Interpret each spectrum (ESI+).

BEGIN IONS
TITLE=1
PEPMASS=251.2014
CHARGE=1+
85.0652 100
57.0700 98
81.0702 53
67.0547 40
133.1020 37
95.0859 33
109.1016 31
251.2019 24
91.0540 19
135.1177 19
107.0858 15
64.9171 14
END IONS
The ion is C16H27O2+. Confidence 1.00. Elutes at 5.1 min. CE 30.
Annotated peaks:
m/z 57.0700 C4H9+ (C12H18O2 lost)
m/z 67.0547 C5H7+ (C11H20O2 lost)
m/z 81.0702 C6H9+ (C10H18O2 lost)
m/z 85.0652 C5H9O+ (C11H18O lost)
m/z 91.0540 C7H7+ (C9H20O2 lost)
m/z 95.0859 C7H11+ (C9H16O2 lost)
m/z 107.0858 C8H11+ (C8H16O2 lost)
m/z 109.1016 C8H13+ (C8H14O2 lost)
m/z 133.1020 C10H13+ (C6H14O2 lost)
m/z 135.1177 C10H15+ (C6H12O2 lost)
m/z 251.2019 C16H27O2+ (precursor)

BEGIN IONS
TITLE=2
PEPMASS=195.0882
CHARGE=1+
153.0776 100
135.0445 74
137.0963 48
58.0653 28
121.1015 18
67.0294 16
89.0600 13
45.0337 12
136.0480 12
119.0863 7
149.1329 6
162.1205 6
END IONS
The ion is C8H11N4O2+. Confidence 0.93. Elutes at 5.1 min. CE 30.
Annotated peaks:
m/z 45.0337 C2H5O+ (C6H6N4O lost)
m/z 58.0653 C3H8N+ (C5H3N3O2 lost)
m/z 67.0294 C3H3N2+ (C5H8N2O2 lost)
m/z 153.0776 C6H9N4O+ (C2H2O lost)

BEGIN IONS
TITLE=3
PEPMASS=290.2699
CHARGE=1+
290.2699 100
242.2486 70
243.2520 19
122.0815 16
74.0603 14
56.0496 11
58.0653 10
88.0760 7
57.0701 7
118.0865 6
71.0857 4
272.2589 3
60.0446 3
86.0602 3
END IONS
The ion is C16H36NO3+. Class: Organonitrogen compounds. Confidence 0.99. Elutes at 5.2 min. CE 30.
Annotated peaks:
m/z 56.0496 C3H6N+
m/z 57.0701 C4H9+
m/z 58.0653 C3H8N+
m/z 60.0446 C2H6NO+
m/z 71.0857 C5H11+
m/z 74.0603 C3H8NO+
m/z 86.0602 C4H8NO+
m/z 88.0760 C4H10NO+
m/z 118.0865 C5H12NO2+ (C11H24O lost)
m/z 122.0815 C4H12NO3+ (C12H24 lost)
m/z 242.2486 C15H32NO+ (CH4O2 lost)
m/z 272.2589 C16H34NO2+ (H2O lost)
m/z 290.2699 C16H36NO3+ (precursor)

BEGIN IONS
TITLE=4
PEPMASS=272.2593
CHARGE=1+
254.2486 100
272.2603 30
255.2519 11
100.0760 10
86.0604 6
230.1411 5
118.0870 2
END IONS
Likely formula C16H33NO2 ([M+H]+, ion C16H34NO2+). Confidence 0.81. Elutes at 5.2 min. CE 30.
Annotated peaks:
m/z 86.0604 C4H8NO+ (C12H26O lost)
m/z 100.0760 C5H10NO+ (C11H24O lost)
m/z 254.2486 C16H32NO+ (H2O lost)
m/z 272.2603 C16H34NO2+ (precursor)
Ranked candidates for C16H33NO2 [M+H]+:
11% CCCCCCCCCCCCN1CCOC(O)C1 (in silico)
89% something else

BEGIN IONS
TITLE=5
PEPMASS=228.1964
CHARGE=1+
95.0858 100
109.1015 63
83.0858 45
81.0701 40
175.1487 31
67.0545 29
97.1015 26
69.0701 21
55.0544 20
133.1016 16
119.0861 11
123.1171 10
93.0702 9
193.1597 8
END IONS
The ion is C13H26NO2+. Class: Fatty Acyls. Confidence 1.00. Elutes at 5.3 min. CE 30.
Annotated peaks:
m/z 55.0544 C4H7+ (C9H19NO2 lost)
m/z 67.0545 C5H7+ (C8H19NO2 lost)
m/z 69.0701 C5H9+ (C8H17NO2 lost)
m/z 81.0701 C6H9+ (C7H17NO2 lost)
m/z 83.0858 C6H11+ (C7H15NO2 lost)
m/z 93.0702 C7H9+ (C6H17NO2 lost)
m/z 95.0858 C7H11+ (C6H15NO2 lost)
m/z 97.1015 C7H13+ (C6H13NO2 lost)
m/z 109.1015 C8H13+ (C5H13NO2 lost)
m/z 119.0861 C9H11+ (C4H15NO2 lost)
m/z 123.1171 C9H15+ (C4H11NO2 lost)
m/z 133.1016 C10H13+ (C3H13NO2 lost)
m/z 175.1487 C13H19+ (2 H2O + NH3 lost)
m/z 193.1597 C13H21O+ (H2O + NH3 lost)

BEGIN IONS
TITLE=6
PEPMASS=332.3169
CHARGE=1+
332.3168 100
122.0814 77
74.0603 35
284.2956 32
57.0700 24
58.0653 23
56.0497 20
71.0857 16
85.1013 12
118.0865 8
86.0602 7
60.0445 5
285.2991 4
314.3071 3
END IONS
The ion is C19H42NO3+. Class: Organonitrogen compounds. Confidence 0.95. Elutes at 5.7 min. CE 30.
Annotated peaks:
m/z 56.0497 C3H6N+
m/z 57.0700 C4H9+
m/z 58.0653 C3H8N+
m/z 60.0445 C2H6NO+
m/z 71.0857 C5H11+
m/z 74.0603 C3H8NO+
m/z 85.1013 C6H13+
m/z 86.0602 C4H8NO+
m/z 118.0865 C5H12NO2+
m/z 122.0814 C4H12NO3+
m/z 284.2956 C18H38NO+ (CH4O2 lost)
m/z 314.3071 C19H40NO2+ (H2O lost)
m/z 332.3168 C19H42NO3+ (precursor)

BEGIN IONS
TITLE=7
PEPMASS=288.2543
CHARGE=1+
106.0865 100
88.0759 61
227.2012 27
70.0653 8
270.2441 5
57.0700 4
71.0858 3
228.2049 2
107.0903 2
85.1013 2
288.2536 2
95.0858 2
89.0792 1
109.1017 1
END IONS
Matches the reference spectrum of Lauryl diethanolamide. Formula C16H33NO3, ion [M+H]+, structure CCCCCCCCCCCC(=O)N(CCO)CCO. Branching and double-bond position are not determined by this spectrum. Belongs to Fatty Acyls. Elutes at 5.9 min. CE 30.
Annotated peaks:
m/z 57.0700 C4H9+
m/z 70.0653 C4H8N+
m/z 71.0858 C5H11+
m/z 85.1013 C6H13+
m/z 88.0759 C4H10NO+
m/z 95.0858 C7H11+ (C9H23NO3 lost)
m/z 106.0865 C4H12NO2+ (C12H22O lost)
m/z 109.1017 C8H13+ (C8H21NO3 lost)
m/z 227.2012 C14H27O2+ (C2H7NO lost)
m/z 270.2441 C16H32NO2+ (H2O lost)
m/z 288.2536 C16H34NO3+ (precursor)

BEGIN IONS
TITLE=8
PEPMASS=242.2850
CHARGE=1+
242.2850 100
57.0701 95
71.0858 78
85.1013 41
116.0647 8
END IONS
The ion is C16H36N+. Class: Organonitrogen compounds. Confidence 1.00. Elutes at 5.9 min. CE 30.
Annotated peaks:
m/z 57.0701 C4H9+ (C12H27N lost)
m/z 71.0858 C5H11+ (C11H25N lost)
m/z 85.1013 C6H13+ (C10H23N lost)
m/z 242.2850 C16H36N+ (precursor)

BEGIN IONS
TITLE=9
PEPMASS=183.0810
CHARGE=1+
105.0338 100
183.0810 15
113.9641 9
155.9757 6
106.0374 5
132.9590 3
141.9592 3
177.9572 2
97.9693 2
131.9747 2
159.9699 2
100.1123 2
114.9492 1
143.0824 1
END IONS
C13H10O, seen as [M+H]+; assigned to Benzophenone, O=C(c1ccccc1)c1ccccc1. Class: Benzene and substituted derivatives. Confidence 0.94. Elutes at 6.0 min. CE 30.
Annotated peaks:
m/z 105.0338 C7H5O+ benzoyl
m/z 183.0810 C13H11O+ (precursor)
Ranked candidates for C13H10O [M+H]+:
94% Benzophenone, O=C(c1ccccc1)c1ccccc1
6% something else

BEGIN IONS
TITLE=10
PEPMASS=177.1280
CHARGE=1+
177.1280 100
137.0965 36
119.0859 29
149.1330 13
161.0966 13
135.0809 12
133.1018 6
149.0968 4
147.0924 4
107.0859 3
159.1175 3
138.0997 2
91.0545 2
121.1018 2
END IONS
The ion is C12H17O+. Confidence 0.98. Elutes at 6.1 min. CE 30.
Annotated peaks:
m/z 91.0545 C7H7+ (C5H10O lost)
m/z 107.0859 C8H11+ (C4H6O lost)
m/z 119.0859 C9H11+ (C3H6O lost)
m/z 121.1018 C9H13+ (C3H4O lost)
m/z 133.1018 C10H13+ (C2H4O lost)
m/z 135.0809 C9H11O+ (C3H6 lost)
m/z 137.0965 C9H13O+ (C3H4 lost)
m/z 149.0968 C10H13O+ (C2H4 lost)
m/z 149.1330 C11H17+ (CO lost)
m/z 159.1175 C12H15+ (H2O lost)
m/z 161.0966 C11H13O+ (CH4 lost)
m/z 177.1280 C12H17O+ (precursor)

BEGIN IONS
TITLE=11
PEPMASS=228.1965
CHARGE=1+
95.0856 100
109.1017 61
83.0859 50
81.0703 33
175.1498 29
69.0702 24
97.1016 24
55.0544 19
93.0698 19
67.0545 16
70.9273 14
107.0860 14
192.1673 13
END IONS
The ion is C13H26NO2+. Confidence 1.00. Elutes at 6.1 min. CE 30.
Annotated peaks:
m/z 55.0544 C4H7+ (C9H19NO2 lost)
m/z 67.0545 C5H7+ (C8H19NO2 lost)
m/z 69.0702 C5H9+ (C8H17NO2 lost)
m/z 81.0703 C6H9+ (C7H17NO2 lost)
m/z 83.0859 C6H11+ (C7H15NO2 lost)
m/z 93.0698 C7H9+ (C6H17NO2 lost)
m/z 95.0856 C7H11+ (C6H15NO2 lost)
m/z 97.1016 C7H13+ (C6H13NO2 lost)
m/z 107.0860 C8H11+ (C5H15NO2 lost)
m/z 109.1017 C8H13+ (C5H13NO2 lost)

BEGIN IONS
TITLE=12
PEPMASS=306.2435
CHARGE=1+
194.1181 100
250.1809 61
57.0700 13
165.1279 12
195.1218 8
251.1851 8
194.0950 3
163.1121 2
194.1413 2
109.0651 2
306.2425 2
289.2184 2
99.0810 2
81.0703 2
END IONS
The ion is C19H32NO2+. Class: Benzene and substituted derivatives. Confidence 1.00. Elutes at 6.2 min. CE 30.
Annotated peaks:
m/z 57.0700 C4H9+
m/z 165.1279 C11H17O+ (C8H15NO lost)
m/z 194.1181 C11H16NO2+ (C8H16 lost)
m/z 250.1809 C15H24NO2+ (C4H8 lost)
m/z 306.2425 C19H32NO2+ (precursor)

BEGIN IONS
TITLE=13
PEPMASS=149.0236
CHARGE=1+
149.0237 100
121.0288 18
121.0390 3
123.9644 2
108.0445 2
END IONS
The ion is C8H5O3+. May be an in-source fragment. Confidence 0.96. Elutes at 6.3 min. CE 30.
Annotated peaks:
m/z 121.0288 C7H5O2+ (CO lost)
m/z 149.0237 C8H5O3+ (precursor)

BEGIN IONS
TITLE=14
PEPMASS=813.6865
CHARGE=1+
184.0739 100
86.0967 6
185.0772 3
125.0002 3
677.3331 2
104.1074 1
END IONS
Fragments are those of a sphingomyelin. Mass fits SM 42:2;O2, C47H93N2O6P, as [M+H]+. Only the total of carbons and double bonds is known. Elutes at 6.3 min. CE 30.
Annotated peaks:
m/z 86.0967 C5H12N+
m/z 184.0739 C5H15NO4P+

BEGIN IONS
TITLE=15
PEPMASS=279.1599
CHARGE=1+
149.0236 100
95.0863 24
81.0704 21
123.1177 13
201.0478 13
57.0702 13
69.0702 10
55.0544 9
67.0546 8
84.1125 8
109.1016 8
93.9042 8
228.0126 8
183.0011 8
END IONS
Level 3: C16H22O4 | [M+H]+ | Dibutyl phthalate or isomer | CCCCOC(=O)c1ccccc1C(=O)OCCCC. Compound class: Benzene and substituted derivatives. Elutes at 6.4 min. CE 30.
Annotated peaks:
m/z 55.0544 C4H7+
m/z 57.0702 C4H9+
m/z 67.0546 C5H7+
m/z 69.0702 C5H9+
m/z 81.0704 C6H9+ (C10H14O4 lost)
m/z 95.0863 C7H11+ (C9H12O4 lost)
m/z 109.1016 C8H13+ (C8H10O4 lost)
m/z 123.1177 C9H15+ (C7H8O4 lost)
m/z 149.0236 C8H5O3+ (C8H18O lost)

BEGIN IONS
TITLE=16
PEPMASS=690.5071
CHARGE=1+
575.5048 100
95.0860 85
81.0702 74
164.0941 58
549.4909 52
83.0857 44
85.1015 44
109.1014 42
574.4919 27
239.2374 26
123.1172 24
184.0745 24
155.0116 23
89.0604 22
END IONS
The ion is C37H73NO8P+. Class: Glycerophospholipids. Confidence 0.94. Elutes at 6.4 min. CE 30.
Annotated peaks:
m/z 81.0702 C6H9+
m/z 83.0857 C6H11+
m/z 85.1015 C6H13+
m/z 95.0860 C7H11+
m/z 109.1014 C8H13+
m/z 123.1172 C9H15+
m/z 155.0116 C3H8O5P+
m/z 184.0745 C5H15NO4P+
m/z 239.2374 C16H31O+
m/z 549.4909 C35H65O4+ (C2H8NO4P lost)

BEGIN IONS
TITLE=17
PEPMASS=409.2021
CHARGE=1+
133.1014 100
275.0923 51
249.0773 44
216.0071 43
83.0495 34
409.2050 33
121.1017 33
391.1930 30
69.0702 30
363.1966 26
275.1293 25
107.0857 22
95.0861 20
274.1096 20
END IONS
The ion is C25H29O5+. Confidence 0.98. Elutes at 6.4 min. CE 30.
Annotated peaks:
m/z 69.0702 C5H9+
m/z 83.0495 C5H7O+
m/z 95.0861 C7H11+
m/z 107.0857 C8H11+
m/z 121.1017 C9H13+
m/z 133.1014 C10H13+
m/z 249.0773 C13H13O5+ (C12H16 lost)
m/z 275.0923 C15H15O5+ (C10H14 lost)
m/z 275.1293 C16H19O4+ (C9H10O lost)
m/z 363.1966 C24H27O3+ (CH2O2 lost)
m/z 409.2050 C25H29O5+ (precursor)

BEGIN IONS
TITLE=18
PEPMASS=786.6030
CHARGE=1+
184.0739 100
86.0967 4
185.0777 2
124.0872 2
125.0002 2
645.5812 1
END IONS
Level 3: PC 36:2 | C44H84NO8P | [M+H]+. Elutes at 6.4 min. CE 30.
Annotated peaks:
m/z 86.0967 C5H12N+
m/z 184.0739 C5H15NO4P+

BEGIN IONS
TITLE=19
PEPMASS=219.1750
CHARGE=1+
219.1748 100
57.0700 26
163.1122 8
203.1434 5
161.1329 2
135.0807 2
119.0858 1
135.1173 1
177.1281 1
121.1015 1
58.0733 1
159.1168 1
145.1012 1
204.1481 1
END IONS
The ion is C15H23O+. Confidence 1.00. Elutes at 6.7 min. CE 30.
Annotated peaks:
m/z 57.0700 C4H9+ (C11H14O lost)
m/z 119.0858 C9H11+ (C6H12O lost)
m/z 135.0807 C9H11O+ (C6H12 lost)
m/z 135.1173 C10H15+ (C5H8O lost)
m/z 161.1329 C12H17+ (C3H6O lost)
m/z 163.1122 C11H15O+ (C4H8 lost)
m/z 177.1281 C12H17O+ (C3H6 lost)
m/z 203.1434 C14H19O+ (CH4 lost)
m/z 219.1748 C15H23O+ (precursor)

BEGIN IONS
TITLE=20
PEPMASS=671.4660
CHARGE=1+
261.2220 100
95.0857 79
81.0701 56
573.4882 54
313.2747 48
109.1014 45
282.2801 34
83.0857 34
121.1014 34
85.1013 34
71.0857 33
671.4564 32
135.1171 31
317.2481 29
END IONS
Likely formula C37H67O8P ([M+H]+, ion C37H68O8P+). Class: Glycerophospholipids. Confidence 0.99. Elutes at 6.8 min. CE 30.
Annotated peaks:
m/z 71.0857 C5H11+
m/z 81.0701 C6H9+
m/z 83.0857 C6H11+
m/z 85.1013 C6H13+
m/z 95.0857 C7H11+
m/z 109.1014 C8H13+
m/z 121.1014 C9H13+
m/z 135.1171 C10H15+
m/z 261.2220 C18H29O+
m/z 313.2747 C19H37O3+
m/z 317.2481 C21H33O2+
m/z 573.4882 C37H65O4+ (H3PO4 lost)

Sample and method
Sample origin: Chryseobacterium timonianum
Acquired on: Thermo Orbitrap Exploris 120
Study design: Psychrophilic and thermophilic bacterial isolates from raw cow milk were re-inoculated into sterilized milk to profile their metabolites. The study asks how the two groups differ in metabolic signatures relevant to milk spoilage and safety. Each isolate has one run per ion mode.
Group: psychrophile
Material: sterilized milk culture
Strain: isolate C5
Treatment: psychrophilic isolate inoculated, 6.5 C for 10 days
Method: positive ion mode
Dataset: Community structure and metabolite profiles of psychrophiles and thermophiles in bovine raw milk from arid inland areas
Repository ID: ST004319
